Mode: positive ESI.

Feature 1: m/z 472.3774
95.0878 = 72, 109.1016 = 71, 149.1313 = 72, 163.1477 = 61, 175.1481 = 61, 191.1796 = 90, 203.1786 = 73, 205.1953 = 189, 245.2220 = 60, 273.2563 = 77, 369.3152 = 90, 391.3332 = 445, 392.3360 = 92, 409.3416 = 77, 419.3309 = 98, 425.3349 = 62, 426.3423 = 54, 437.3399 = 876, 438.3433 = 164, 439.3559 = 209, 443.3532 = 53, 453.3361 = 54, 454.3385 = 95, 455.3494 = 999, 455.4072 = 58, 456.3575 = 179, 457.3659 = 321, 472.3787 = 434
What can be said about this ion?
Ion C30H50NO3+, likely [M+NH4]+ of C30H46O3; structure open. Estimated probability 0.93. Retention 774 s.
Peak assignments: m/z 472.3787 C30H50NO3+ (precursor) | m/z 455.3494 C30H47O3+ | m/z 443.3532 C29H47O3+ | m/z 437.3399 C30H45O2+ | m/z 419.3309 C30H43O+ | m/z 409.3416 C29H45O+ | m/z 391.3332 C29H43+ | m/z 369.3152 C26H41O+ | m/z 273.2563 C20H33+ | m/z 205.1953 C15H25+ | m/z 175.1481 C13H19+ | m/z 109.1016 C8H13+

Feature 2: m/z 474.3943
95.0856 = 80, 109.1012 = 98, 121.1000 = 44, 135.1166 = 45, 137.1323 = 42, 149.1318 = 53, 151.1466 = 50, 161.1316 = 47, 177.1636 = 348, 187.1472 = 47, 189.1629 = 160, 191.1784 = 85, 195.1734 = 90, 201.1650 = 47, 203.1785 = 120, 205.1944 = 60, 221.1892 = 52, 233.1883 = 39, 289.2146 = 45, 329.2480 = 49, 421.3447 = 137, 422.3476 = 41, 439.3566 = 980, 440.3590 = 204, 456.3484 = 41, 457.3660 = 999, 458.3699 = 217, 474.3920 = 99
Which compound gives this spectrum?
Ion C30H52NO3+, likely [M+NH4]+ of C30H48O3; structure open. Estimated probability 0.98. Retention 769 s.
Peak assignments: m/z 474.3920 C30H52NO3+ (precursor) | m/z 457.3660 C30H49O3+ | m/z 439.3566 C30H47O2+ | m/z 421.3447 C30H45O+ | m/z 329.2480 C22H33O2+ | m/z 289.2146 C19H29O2+ | m/z 221.1892 C15H25O+ | m/z 205.1944 C15H25+ | m/z 201.1650 C15H21+ | m/z 195.1734 C13H23O+ | m/z 187.1472 C14H19+ | m/z 177.1636 C13H21+ | m/z 151.1466 C11H19+ | m/z 137.1323 C10H17+ | m/z 109.1012 C8H13+ | m/z 95.0856 C7H11+

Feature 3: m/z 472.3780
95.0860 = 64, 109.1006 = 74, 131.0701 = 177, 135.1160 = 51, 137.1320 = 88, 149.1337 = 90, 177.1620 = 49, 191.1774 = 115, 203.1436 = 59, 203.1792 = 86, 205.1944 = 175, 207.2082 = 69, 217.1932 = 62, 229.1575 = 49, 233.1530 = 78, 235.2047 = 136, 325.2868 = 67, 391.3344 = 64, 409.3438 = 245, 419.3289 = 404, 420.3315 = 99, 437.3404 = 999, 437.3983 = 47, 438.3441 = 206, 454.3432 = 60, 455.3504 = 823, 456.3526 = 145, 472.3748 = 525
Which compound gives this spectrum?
Ion C30H50NO3+, likely [M+NH4]+ of C30H46O3; structure open. Estimated probability 0.93. Retention 782 s.
Peak assignments: m/z 472.3748 C30H50NO3+ (precursor) | m/z 455.3504 C30H47O3+ | m/z 437.3404 C30H45O2+ | m/z 419.3289 C30H43O+ | m/z 409.3438 C29H45O+ | m/z 391.3344 C29H43+ | m/z 325.2868 C24H37+ | m/z 235.2047 C16H27O+ | m/z 233.1530 C15H21O2+ | m/z 229.1575 C16H21O+ | m/z 217.1932 C16H25+ | m/z 207.2082 C15H27+ | m/z 205.1944 C15H25+ | m/z 203.1436 C14H19O+ | m/z 177.1620 C13H21+ | m/z 137.1320 C10H17+ | m/z 131.0701 C6H11O3+ | m/z 109.1006 C8H13+ | m/z 95.0860 C7H11+

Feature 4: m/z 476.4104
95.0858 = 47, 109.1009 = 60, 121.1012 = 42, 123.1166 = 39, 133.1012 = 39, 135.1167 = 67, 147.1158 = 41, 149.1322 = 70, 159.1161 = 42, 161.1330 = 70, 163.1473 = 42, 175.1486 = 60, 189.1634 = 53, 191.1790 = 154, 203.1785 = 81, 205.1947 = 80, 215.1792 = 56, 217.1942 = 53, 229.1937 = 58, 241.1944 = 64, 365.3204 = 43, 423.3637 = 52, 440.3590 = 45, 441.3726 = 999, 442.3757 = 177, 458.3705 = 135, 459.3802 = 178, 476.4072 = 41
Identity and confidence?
Ion formula C30H54NO3+; adduct and structure open. Estimated probability 1.00. Retention 775 s.
Peak assignments: m/z 476.4072 C30H54NO3+ (precursor) | m/z 459.3802 C30H51O3+ | m/z 441.3726 C30H49O2+ | m/z 423.3637 C30H47O+ | m/z 365.3204 C27H41+ | m/z 241.1944 C18H25+ | m/z 229.1937 C17H25+ | m/z 217.1942 C16H25+ | m/z 215.1792 C16H23+ | m/z 205.1947 C15H25+ | m/z 175.1486 C13H19+ | m/z 159.1161 C12H15+ | m/z 147.1158 C11H15+ | m/z 109.1009 C8H13+ | m/z 95.0858 C7H11+

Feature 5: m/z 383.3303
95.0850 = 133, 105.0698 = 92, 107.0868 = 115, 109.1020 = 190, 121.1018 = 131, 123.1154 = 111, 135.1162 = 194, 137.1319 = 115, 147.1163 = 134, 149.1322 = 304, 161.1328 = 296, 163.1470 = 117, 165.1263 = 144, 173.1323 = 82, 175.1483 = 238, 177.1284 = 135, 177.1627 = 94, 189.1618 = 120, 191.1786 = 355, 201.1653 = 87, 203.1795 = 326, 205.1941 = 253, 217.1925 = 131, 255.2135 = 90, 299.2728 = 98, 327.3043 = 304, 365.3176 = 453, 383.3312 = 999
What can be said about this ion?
Ion formula C27H43O+; adduct and structure open. Estimated probability 1.00. Retention 767 s.
Peak assignments: m/z 383.3312 C27H43O+ (precursor) | m/z 365.3176 C27H41+ | m/z 327.3043 C24H39+ | m/z 299.2728 C22H35+ | m/z 217.1925 C16H25+ | m/z 205.1941 C15H25+ | m/z 201.1653 C15H21+ | m/z 177.1627 C13H21+ | m/z 177.1284 C12H17O+ | m/z 175.1483 C13H19+ | m/z 173.1323 C13H17+ | m/z 165.1263 C11H17O+ | m/z 147.1163 C11H15+ | m/z 137.1319 C10H17+ | m/z 109.1020 C8H13+ | m/z 107.0868 C8H11+ | m/z 105.0698 C8H9+ | m/z 95.0850 C7H11+

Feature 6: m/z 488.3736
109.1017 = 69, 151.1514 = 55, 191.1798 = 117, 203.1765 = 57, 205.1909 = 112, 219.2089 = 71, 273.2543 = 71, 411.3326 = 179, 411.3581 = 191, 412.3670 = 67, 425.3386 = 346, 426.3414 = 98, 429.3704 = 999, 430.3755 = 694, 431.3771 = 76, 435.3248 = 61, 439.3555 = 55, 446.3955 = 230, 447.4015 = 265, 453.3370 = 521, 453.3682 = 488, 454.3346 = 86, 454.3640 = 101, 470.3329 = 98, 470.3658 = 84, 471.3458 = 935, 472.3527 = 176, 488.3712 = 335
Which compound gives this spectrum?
Ion formula C30H50NO4+; adduct and structure open. Estimated probability 0.97. Retention 773 s.
Peak assignments: m/z 488.3712 C30H50NO4+ (precursor) | m/z 471.3458 C30H47O4+ | m/z 470.3658 C30H48NO3+ | m/z 454.3346 C29H44NO3+ | m/z 453.3370 C30H45O3+ | m/z 435.3248 C30H43O2+ | m/z 429.3704 C29H49O2+ | m/z 425.3386 C29H45O2+ | m/z 411.3581 C29H47O+ | m/z 273.2543 C20H33+ | m/z 219.2089 C16H27+ | m/z 109.1017 C8H13+

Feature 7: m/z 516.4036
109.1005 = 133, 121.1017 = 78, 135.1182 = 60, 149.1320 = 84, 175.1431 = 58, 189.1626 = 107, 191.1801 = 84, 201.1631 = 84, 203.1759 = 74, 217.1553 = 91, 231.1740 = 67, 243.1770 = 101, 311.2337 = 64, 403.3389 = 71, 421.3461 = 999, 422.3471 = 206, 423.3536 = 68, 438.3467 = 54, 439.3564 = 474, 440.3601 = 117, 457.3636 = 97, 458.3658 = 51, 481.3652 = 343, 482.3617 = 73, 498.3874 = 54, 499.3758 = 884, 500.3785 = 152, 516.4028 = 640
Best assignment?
Ion C32H54NO4+, likely [M+NH4]+ of C32H50O4; structure open. Estimated probability 0.95. Retention 768 s.
Peak assignments: m/z 516.4028 C32H54NO4+ (precursor) | m/z 499.3758 C32H51O4+ | m/z 498.3874 C32H52NO3+ | m/z 482.3617 C31H48NO3+ | m/z 481.3652 C32H49O3+ | m/z 458.3658 C29H48NO3+ | m/z 457.3636 C30H49O3+ | m/z 439.3564 C30H47O2+ | m/z 421.3461 C30H45O+ | m/z 403.3389 C30H43+ | m/z 311.2337 C22H31O+ | m/z 231.1740 C16H23O+ | m/z 201.1631 C15H21+ | m/z 109.1005 C8H13+

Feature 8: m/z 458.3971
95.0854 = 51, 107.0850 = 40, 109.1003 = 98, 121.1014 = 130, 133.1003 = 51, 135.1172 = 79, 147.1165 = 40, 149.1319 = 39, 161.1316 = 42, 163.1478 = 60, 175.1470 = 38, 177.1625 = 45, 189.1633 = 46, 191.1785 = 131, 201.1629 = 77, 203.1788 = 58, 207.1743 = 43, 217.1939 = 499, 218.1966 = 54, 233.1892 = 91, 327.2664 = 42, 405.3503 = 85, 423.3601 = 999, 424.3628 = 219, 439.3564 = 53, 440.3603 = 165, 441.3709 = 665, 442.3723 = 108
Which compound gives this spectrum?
Ion C30H52NO2+, likely [M+NH4]+ of C30H48O2; structure open. Estimated probability 0.98. Retention 779 s.
Peak assignments: m/z 441.3709 C30H49O2+ | m/z 423.3601 C30H47O+ | m/z 405.3503 C30H45+ | m/z 327.2664 C23H35O+ | m/z 233.1892 C16H25O+ | m/z 217.1939 C16H25+ | m/z 207.1743 C14H23O+ | m/z 201.1629 C15H21+ | m/z 177.1625 C13H21+ | m/z 147.1165 C11H15+ | m/z 133.1003 C10H13+ | m/z 109.1003 C8H13+ | m/z 107.0850 C8H11+ | m/z 95.0854 C7H11+

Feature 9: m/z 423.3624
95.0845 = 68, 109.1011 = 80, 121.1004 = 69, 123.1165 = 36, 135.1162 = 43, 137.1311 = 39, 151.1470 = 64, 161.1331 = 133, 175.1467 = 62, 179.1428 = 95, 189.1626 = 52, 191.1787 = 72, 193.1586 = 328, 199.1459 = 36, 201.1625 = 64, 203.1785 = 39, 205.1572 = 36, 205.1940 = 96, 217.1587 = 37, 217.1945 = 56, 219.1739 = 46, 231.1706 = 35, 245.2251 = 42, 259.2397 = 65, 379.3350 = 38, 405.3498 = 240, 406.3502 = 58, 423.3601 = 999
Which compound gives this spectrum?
Ion formula C30H47O+; adduct and structure open. Estimated probability 1.00. Retention 781 s.
Peak assignments: m/z 423.3601 C30H47O+ (precursor) | m/z 405.3498 C30H45+ | m/z 379.3350 C28H43+ | m/z 259.2397 C19H31+ | m/z 245.2251 C18H29+ | m/z 219.1739 C15H23O+ | m/z 217.1945 C16H25+ | m/z 217.1587 C15H21O+ | m/z 205.1940 C15H25+ | m/z 205.1572 C14H21O+ | m/z 201.1625 C15H21+ | m/z 199.1459 C15H19+ | m/z 193.1586 C13H21O+ | m/z 179.1428 C12H19O+ | m/z 175.1467 C13H19+ | m/z 151.1470 C11H19+ | m/z 137.1311 C10H17+ | m/z 109.1011 C8H13+ | m/z 95.0845 C7H11+

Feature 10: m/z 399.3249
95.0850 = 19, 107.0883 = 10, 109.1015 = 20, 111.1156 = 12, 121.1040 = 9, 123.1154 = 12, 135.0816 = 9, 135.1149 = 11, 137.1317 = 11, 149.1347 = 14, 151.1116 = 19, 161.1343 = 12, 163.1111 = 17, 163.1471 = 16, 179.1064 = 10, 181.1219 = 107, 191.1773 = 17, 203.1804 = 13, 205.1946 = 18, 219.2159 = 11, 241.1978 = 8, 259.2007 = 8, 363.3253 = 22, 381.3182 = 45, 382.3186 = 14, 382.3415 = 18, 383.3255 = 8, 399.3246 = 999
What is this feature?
Ion formula probably C27H43O2+. Estimated probability 0.80. Retention 776 s.
Peak assignments: m/z 399.3246 C27H43O2+ (precursor) | m/z 381.3182 C27H41O+ | m/z 205.1946 C15H25+ | m/z 181.1219 C11H17O2+ | m/z 179.1064 C11H15O2+ | m/z 163.1111 C11H15O+ | m/z 151.1116 C10H15O+ | m/z 137.1317 C10H17+ | m/z 135.0816 C9H11O+ | m/z 111.1156 C8H15+ | m/z 109.1015 C8H13+ | m/z 95.0850 C7H11+

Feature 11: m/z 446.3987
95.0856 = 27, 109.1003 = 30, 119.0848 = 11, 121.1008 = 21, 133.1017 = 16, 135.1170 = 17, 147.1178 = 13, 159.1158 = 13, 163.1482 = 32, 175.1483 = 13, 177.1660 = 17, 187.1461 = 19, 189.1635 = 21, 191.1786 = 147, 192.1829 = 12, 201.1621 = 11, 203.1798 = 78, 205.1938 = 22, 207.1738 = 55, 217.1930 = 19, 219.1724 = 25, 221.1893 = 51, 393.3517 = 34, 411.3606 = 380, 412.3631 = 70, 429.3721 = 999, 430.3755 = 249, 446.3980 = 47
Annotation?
Ion formula C29H52NO2+; adduct and structure open. Estimated probability 1.00. Retention 770 s.
Peak assignments: m/z 446.3980 C29H52NO2+ (precursor) | m/z 429.3721 C29H49O2+ | m/z 411.3606 C29H47O+ | m/z 221.1893 C15H25O+ | m/z 207.1738 C14H23O+

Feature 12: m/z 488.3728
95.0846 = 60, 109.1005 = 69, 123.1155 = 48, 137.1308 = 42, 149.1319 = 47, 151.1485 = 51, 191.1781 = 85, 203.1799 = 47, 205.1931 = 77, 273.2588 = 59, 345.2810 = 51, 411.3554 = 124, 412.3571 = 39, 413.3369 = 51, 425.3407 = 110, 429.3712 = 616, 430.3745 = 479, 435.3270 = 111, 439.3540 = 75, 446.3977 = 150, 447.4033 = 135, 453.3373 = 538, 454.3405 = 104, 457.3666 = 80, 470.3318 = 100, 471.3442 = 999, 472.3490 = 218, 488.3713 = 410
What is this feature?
Ion C30H50NO4+, likely [M+NH4]+ of C30H46O4; structure open. Estimated probability 0.95. Retention 771 s.
Peak assignments: m/z 488.3713 C30H50NO4+ (precursor) | m/z 471.3442 C30H47O4+ | m/z 453.3373 C30H45O3+ | m/z 435.3270 C30H43O2+ | m/z 429.3712 C29H49O2+ | m/z 425.3407 C29H45O2+ | m/z 413.3369 C28H45O2+ | m/z 345.2810 C23H37O2+ | m/z 273.2588 C20H33+ | m/z 205.1931 C15H25+ | m/z 151.1485 C11H19+ | m/z 137.1308 C10H17+ | m/z 109.1005 C8H13+ | m/z 95.0846 C7H11+
Possible structures for C30H46O4 [M+NH4]+ (probability): 37% enoxolone, CC1(C(=O)O)CCC2(C)CCC3(C)C(=CC(=O)C4C5(C)CCC(O)C(C)(C)C5CCC43C)C2C1 | 13% CC1OC(=O)CCC2C1(C)CCC1C2(C)CCC23C(=O)OC(CC4(C)CCC(C)(C)CC42)C13C | 3% Gypsogenin, CC1(C)CCC2(C(=O)O)CCC3(C)C(=CCC4C5(C)CCC(O)C(C)(C=O)C5CCC43C)C2C1 | 47% something else

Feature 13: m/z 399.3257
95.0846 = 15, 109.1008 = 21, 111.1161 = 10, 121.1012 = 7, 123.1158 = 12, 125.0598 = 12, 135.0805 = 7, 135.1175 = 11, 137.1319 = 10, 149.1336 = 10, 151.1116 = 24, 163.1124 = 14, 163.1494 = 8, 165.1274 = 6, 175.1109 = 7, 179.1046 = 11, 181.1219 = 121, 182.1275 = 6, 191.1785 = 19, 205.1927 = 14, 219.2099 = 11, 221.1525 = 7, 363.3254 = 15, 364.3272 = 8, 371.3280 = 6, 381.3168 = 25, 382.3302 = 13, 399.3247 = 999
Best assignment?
Ion formula probably C27H43O2+. Estimated probability 0.80. Retention 778 s.
Peak assignments: m/z 399.3247 C27H43O2+ (precursor) | m/z 381.3168 C27H41O+ | m/z 371.3280 C26H43O+ | m/z 221.1525 C14H21O2+ | m/z 219.2099 C16H27+ | m/z 205.1927 C15H25+ | m/z 181.1219 C11H17O2+ | m/z 179.1046 C11H15O2+ | m/z 175.1109 C12H15O+ | m/z 165.1274 C11H17O+ | m/z 163.1124 C11H15O+ | m/z 151.1116 C10H15O+ | m/z 137.1319 C10H17+ | m/z 135.0805 C9H11O+ | m/z 125.0598 C7H9O2+ | m/z 111.1161 C8H15+ | m/z 109.1008 C8H13+ | m/z 95.0846 C7H11+

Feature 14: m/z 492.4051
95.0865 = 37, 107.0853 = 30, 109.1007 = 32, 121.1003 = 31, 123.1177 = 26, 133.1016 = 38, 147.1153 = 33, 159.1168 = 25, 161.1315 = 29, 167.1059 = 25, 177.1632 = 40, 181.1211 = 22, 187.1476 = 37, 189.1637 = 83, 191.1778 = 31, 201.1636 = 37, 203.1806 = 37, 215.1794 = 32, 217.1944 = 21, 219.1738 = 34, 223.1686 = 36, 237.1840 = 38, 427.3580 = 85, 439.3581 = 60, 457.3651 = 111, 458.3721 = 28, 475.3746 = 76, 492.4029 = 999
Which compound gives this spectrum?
Ion formula C30H54NO4+; adduct and structure open. Estimated probability 0.98. Retention 772 s.
Peak assignments: m/z 492.4029 C30H54NO4+ (precursor) | m/z 475.3746 C30H51O4+ | m/z 457.3651 C30H49O3+ | m/z 439.3581 C30H47O2+ | m/z 427.3580 C29H47O2+ | m/z 237.1840 C15H25O2+ | m/z 223.1686 C14H23O2+ | m/z 219.1738 C15H23O+ | m/z 217.1944 C16H25+ | m/z 215.1794 C16H23+ | m/z 201.1636 C15H21+ | m/z 187.1476 C14H19+ | m/z 181.1211 C11H17O2+ | m/z 177.1632 C13H21+ | m/z 167.1059 C10H15O2+ | m/z 159.1168 C12H15+ | m/z 147.1153 C11H15+ | m/z 133.1016 C10H13+ | m/z 109.1007 C8H13+ | m/z 107.0853 C8H11+ | m/z 95.0865 C7H11+

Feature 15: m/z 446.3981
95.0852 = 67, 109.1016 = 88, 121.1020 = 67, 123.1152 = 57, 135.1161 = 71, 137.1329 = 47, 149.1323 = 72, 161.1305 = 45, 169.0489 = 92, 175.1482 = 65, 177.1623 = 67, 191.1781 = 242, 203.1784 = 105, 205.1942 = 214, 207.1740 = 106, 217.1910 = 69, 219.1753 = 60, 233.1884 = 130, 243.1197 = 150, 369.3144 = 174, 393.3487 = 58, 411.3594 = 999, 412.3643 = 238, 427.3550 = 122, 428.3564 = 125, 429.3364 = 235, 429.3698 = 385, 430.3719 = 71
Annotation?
Ion C29H52NO2+, likely [M+NH4]+ of C29H48O2; structure open. Estimated probability 0.94. Retention 786 s.
Peak assignments: m/z 429.3698 C29H49O2+ | m/z 411.3594 C29H47O+ | m/z 393.3487 C29H45+ | m/z 369.3144 C26H41O+ | m/z 233.1884 C16H25O+ | m/z 219.1753 C15H23O+ | m/z 207.1740 C14H23O+ | m/z 205.1942 C15H25+ | m/z 177.1623 C13H21+ | m/z 175.1482 C13H19+ | m/z 137.1329 C10H17+ | m/z 109.1016 C8H13+ | m/z 95.0852 C7H11+

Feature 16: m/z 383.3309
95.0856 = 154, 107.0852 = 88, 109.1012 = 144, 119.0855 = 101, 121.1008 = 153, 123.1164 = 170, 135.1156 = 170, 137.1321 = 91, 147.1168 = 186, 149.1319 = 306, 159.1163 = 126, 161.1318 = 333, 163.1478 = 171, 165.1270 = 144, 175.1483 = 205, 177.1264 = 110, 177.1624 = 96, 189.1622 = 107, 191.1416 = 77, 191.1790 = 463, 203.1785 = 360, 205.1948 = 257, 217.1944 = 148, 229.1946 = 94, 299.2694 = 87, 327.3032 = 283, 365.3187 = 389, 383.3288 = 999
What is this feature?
Ion formula C27H43O+; adduct and structure open. Estimated probability 0.99. Retention 769 s.
Peak assignments: m/z 383.3288 C27H43O+ (precursor) | m/z 365.3187 C27H41+ | m/z 327.3032 C24H39+ | m/z 299.2694 C22H35+ | m/z 229.1946 C17H25+ | m/z 217.1944 C16H25+ | m/z 205.1948 C15H25+ | m/z 191.1416 C13H19O+ | m/z 177.1624 C13H21+ | m/z 177.1264 C12H17O+ | m/z 175.1483 C13H19+ | m/z 165.1270 C11H17O+ | m/z 159.1163 C12H15+ | m/z 147.1168 C11H15+ | m/z 137.1321 C10H17+ | m/z 119.0855 C9H11+ | m/z 109.1012 C8H13+ | m/z 107.0852 C8H11+ | m/z 95.0856 C7H11+

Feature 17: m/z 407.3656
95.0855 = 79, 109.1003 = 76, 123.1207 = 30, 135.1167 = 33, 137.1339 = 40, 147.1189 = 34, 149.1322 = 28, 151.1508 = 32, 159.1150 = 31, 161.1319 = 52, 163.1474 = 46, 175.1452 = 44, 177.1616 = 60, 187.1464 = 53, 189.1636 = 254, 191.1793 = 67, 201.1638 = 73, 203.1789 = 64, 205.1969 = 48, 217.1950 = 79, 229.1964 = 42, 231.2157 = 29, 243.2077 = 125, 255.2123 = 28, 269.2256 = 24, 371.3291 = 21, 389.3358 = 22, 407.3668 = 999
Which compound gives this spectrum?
Ion formula C30H47+; adduct and structure open. Estimated probability 0.96. Retention 783 s.
Peak assignments: m/z 407.3668 C30H47+ (precursor) | m/z 269.2256 C20H29+ | m/z 255.2123 C19H27+ | m/z 243.2077 C18H27+ | m/z 229.1964 C17H25+ | m/z 217.1950 C16H25+ | m/z 205.1969 C15H25+ | m/z 201.1638 C15H21+ | m/z 187.1464 C14H19+ | m/z 177.1616 C13H21+ | m/z 159.1150 C12H15+ | m/z 137.1339 C10H17+ | m/z 109.1003 C8H13+ | m/z 95.0855 C7H11+
Possible structures for C30H50O2 [M+H-2H2O]+ (probability): 13% Betulin, C=C(C)C1CCC2(CO)CCC3(C)C(CCC4C5(C)CCC(O)C(C)(C)C5CCC43C)C12 | 87% something else

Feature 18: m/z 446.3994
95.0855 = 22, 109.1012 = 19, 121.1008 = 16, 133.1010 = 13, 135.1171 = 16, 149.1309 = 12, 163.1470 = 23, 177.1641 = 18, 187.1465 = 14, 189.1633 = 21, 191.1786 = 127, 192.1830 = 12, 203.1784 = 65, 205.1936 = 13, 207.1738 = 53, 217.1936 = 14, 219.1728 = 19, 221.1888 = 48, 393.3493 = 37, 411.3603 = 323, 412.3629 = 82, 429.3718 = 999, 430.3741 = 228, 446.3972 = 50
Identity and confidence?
Ion C29H52NO2+, likely [M+NH4]+ of C29H48O2; structure open. Estimated probability 0.98. Retention 772 s.
Peak assignments: m/z 446.3972 C29H52NO2+ (precursor) | m/z 429.3718 C29H49O2+ | m/z 411.3603 C29H47O+ | m/z 221.1888 C15H25O+ | m/z 207.1738 C14H23O+

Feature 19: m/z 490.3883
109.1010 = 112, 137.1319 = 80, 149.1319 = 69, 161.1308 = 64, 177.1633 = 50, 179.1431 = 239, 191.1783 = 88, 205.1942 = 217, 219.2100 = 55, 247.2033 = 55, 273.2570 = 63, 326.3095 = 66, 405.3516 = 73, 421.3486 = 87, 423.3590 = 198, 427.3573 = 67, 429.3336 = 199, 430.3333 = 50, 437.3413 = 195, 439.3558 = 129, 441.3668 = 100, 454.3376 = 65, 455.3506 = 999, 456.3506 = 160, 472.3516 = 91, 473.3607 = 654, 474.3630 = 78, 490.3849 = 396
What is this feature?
Ion formula C30H52NO4+; adduct and structure open. Estimated probability 1.00. Retention 785 s.
Peak assignments: m/z 490.3849 C30H52NO4+ (precursor) | m/z 473.3607 C30H49O4+ | m/z 456.3506 C29H46NO3+ | m/z 455.3506 C30H47O3+ | m/z 437.3413 C30H45O2+ | m/z 430.3333 C27H44NO3+ | m/z 429.3336 C28H45O3+ | m/z 427.3573 C29H47O2+ | m/z 273.2570 C20H33+ | m/z 247.2033 C17H27O+ | m/z 219.2100 C16H27+ | m/z 205.1942 C15H25+ | m/z 179.1431 C12H19O+ | m/z 177.1633 C13H21+ | m/z 137.1319 C10H17+ | m/z 109.1010 C8H13+

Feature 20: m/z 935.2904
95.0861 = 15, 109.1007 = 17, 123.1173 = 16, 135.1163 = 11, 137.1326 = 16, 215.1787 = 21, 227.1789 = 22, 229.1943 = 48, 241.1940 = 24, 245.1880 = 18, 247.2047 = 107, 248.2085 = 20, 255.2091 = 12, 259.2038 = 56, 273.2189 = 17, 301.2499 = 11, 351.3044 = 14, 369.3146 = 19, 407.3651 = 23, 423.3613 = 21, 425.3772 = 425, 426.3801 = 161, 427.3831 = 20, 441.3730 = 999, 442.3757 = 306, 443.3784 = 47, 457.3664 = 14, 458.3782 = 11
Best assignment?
Unassigned. Retention 771 s.

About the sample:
Source given for the study: eudicotyledons
Mass spectrometer: Maxis II q-TOF
Preparation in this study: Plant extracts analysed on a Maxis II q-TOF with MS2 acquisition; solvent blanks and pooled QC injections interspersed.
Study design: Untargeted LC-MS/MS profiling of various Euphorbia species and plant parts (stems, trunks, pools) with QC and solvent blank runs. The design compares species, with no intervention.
Title: Various plant parts
MassIVE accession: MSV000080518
